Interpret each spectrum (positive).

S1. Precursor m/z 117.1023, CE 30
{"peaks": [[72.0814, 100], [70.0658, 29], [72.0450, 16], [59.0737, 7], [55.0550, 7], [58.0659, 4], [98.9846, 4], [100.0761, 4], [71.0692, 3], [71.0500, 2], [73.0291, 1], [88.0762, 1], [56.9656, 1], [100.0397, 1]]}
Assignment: Ion formula C5H13N2O+; adduct and structure open. Elutes at 4.2 min.
Assigned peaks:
55.0550 = C4H7+
58.0659 = C3H8N+
70.0658 = C4H8N+
72.0450 = C3H6NO+
72.0814 = C4H10N+

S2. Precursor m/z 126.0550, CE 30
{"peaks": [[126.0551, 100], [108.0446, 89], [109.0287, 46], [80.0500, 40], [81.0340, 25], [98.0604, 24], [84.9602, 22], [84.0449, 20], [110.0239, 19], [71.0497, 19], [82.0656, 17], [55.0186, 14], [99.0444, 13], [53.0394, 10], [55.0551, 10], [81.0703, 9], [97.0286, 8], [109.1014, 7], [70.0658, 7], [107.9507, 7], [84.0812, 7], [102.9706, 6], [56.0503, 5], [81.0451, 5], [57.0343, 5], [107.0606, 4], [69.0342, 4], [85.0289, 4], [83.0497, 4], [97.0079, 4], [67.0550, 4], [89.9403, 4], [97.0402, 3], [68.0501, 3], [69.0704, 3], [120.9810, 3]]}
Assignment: Ion formula C6H8NO2+; adduct and structure open. Elutes at 4.2 min.
Assigned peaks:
53.0394 = C4H5+
55.0186 = C3H3O+
55.0551 = C4H7+
56.0503 = C3H6N+
57.0343 = C3H5O+
67.0550 = C5H7+
69.0342 = C4H5O+
70.0658 = C4H8N+
71.0497 = C4H7O+
80.0500 = C5H6N+
81.0340 = C5H5O+
82.0656 = C5H8N+
83.0497 = C5H7O+
84.0449 = C4H6NO+
85.0289 = C4H5O2+
97.0286 = C5H5O2+
98.0604 = C5H8NO+
99.0444 = C5H7O2+
108.0446 = C6H6NO+
109.0287 = C6H5O2+
110.0239 = C5H4NO2+
126.0551 = C6H8NO2+ (precursor)

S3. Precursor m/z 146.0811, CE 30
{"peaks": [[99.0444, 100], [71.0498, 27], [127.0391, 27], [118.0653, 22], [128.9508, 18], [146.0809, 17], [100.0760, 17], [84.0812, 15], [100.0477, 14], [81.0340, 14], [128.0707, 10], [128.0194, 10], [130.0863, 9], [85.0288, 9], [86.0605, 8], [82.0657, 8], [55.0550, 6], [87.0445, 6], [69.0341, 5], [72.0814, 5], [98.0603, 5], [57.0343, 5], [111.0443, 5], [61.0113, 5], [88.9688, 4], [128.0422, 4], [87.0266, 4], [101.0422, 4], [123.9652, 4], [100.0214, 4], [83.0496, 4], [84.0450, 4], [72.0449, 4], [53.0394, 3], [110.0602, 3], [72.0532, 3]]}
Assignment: Ion formula C6H12NO3+; adduct and structure open. Elutes at 4.2 min.
Assigned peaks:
55.0550 = C4H7+
57.0343 = C3H5O+
69.0341 = C4H5O+
71.0498 = C4H7O+
72.0814 = C4H10N+
81.0340 = C5H5O+
82.0657 = C5H8N+
84.0812 = C5H10N+
85.0288 = C4H5O2+
86.0605 = C4H8NO+
87.0445 = C4H7O2+
98.0603 = C5H8NO+
99.0444 = C5H7O2+
100.0760 = C5H10NO+
111.0443 = C6H7O2+
128.0707 = C6H10NO2+
146.0809 = C6H12NO3+ (precursor)

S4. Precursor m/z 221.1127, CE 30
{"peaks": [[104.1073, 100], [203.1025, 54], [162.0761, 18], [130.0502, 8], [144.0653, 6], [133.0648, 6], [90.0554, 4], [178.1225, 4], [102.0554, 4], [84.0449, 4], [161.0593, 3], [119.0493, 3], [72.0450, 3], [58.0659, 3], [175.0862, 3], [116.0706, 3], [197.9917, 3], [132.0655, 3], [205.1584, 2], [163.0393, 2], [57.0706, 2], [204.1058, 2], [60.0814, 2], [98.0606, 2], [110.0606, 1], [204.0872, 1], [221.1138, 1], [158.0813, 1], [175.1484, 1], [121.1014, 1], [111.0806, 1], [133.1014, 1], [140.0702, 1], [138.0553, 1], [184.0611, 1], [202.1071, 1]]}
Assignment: Likely formula C8H16N2O5 ([M+H]+, ion C8H17N2O5+). Elutes at 4.1 min.
Candidates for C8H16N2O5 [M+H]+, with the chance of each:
5-amino-2-(2,3-dihydroxypropylamino)-5-oxopentanoic acid, NC(=O)CCC(NCC(O)CO)C(=O)O 8%
CC(NC(CCC(N)=O)C(=O)O)C(O)O 6%
something else 86%
Assigned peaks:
90.0554 = C3H8NO2+
104.1073 = C5H14NO+
130.0502 = C5H8NO3+
144.0653 = C6H10NO3+
162.0761 = C6H12NO4+
203.1025 = C8H15N2O4+
221.1138 = C8H17N2O5+ (precursor)

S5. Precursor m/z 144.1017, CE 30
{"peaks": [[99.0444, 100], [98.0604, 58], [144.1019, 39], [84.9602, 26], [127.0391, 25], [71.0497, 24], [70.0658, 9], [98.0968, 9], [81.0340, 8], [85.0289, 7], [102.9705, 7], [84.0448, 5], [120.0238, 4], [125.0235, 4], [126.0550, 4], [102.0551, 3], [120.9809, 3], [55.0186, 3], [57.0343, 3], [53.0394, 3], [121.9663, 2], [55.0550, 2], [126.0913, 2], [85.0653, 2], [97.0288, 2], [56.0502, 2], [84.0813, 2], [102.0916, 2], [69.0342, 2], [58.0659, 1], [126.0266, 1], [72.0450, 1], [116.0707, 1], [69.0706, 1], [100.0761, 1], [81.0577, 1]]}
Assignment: Ion formula C7H14NO2+; adduct and structure open. Elutes at 4.3 min.
Assigned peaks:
70.0658 = C4H8N+
71.0497 = C4H7O+
81.0340 = C5H5O+
84.0448 = C4H6NO+
85.0289 = C4H5O2+
98.0604 = C5H8NO+
98.0968 = C6H12N+
99.0444 = C5H7O2+
144.1019 = C7H14NO2+ (precursor)

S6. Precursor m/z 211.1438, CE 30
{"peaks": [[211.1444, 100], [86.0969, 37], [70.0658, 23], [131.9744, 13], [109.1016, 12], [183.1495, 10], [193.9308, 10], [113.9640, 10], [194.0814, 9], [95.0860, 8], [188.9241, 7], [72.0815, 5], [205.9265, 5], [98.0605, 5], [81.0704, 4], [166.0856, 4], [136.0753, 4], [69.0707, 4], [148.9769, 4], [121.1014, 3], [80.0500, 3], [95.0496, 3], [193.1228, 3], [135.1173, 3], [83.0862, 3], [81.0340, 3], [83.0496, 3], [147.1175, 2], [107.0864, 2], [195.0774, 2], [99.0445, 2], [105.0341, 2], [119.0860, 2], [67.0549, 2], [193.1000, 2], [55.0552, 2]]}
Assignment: Ion formula C11H19N2O2+; adduct and structure open. Class: Carboxylic acids and derivatives. Elutes at 4.1 min.
Assigned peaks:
55.0552 = C4H7+
67.0549 = C5H7+
69.0707 = C5H9+
70.0658 = C4H8N+
72.0815 = C4H10N+
80.0500 = C5H6N+
81.0340 = C5H5O+
81.0704 = C6H9+
83.0496 = C5H7O+
83.0862 = C6H11+
86.0969 = C5H12N+
95.0496 = C6H7O+
95.0860 = C7H11+
98.0605 = C5H8NO+
99.0445 = C5H7O2+
105.0341 = C7H5O+
107.0864 = C8H11+
109.1016 = C8H13+
119.0860 = C9H11+
121.1014 = C9H13+
135.1173 = C10H15+
136.0753 = C8H10NO+
183.1495 = C10H19N2O+
211.1444 = C11H19N2O2+ (precursor)

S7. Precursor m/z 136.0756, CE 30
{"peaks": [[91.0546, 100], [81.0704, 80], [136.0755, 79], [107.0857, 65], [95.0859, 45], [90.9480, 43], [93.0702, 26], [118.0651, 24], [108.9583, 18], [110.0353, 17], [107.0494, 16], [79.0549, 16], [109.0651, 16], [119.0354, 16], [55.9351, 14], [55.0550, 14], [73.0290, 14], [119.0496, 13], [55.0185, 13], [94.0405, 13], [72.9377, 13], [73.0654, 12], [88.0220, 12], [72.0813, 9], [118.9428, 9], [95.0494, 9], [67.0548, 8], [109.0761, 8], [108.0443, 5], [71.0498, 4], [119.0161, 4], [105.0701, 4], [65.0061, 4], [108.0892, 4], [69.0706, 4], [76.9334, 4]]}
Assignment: Ion formula C8H10NO+; adduct and structure open. Elutes at 4.1 min.
Assigned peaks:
55.0185 = C3H3O+
55.0550 = C4H7+
67.0548 = C5H7+
71.0498 = C4H7O+
79.0549 = C6H7+
81.0704 = C6H9+
91.0546 = C7H7+
93.0702 = C7H9+
95.0494 = C6H7O+
107.0494 = C7H7O+
108.0443 = C6H6NO+
109.0651 = C7H9O+
118.0651 = C8H8N+
119.0496 = C8H7O+
136.0755 = C8H10NO+ (precursor)

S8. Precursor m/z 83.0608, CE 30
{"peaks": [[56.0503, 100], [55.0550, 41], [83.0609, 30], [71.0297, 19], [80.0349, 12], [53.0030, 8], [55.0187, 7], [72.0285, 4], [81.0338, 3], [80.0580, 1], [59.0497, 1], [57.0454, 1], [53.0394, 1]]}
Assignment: No annotation. Elutes at 4.2 min.

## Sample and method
Organism: Mus musculus
MS platform: Thermo Q Exactive Orbitrap
Strain: C57BL/6
Material: kidney
Method: positive mode
Treatment: unilateral ischemia-reperfusion (UIR)
Time: day 21 after surgery
Run details: surgery: UIR
Data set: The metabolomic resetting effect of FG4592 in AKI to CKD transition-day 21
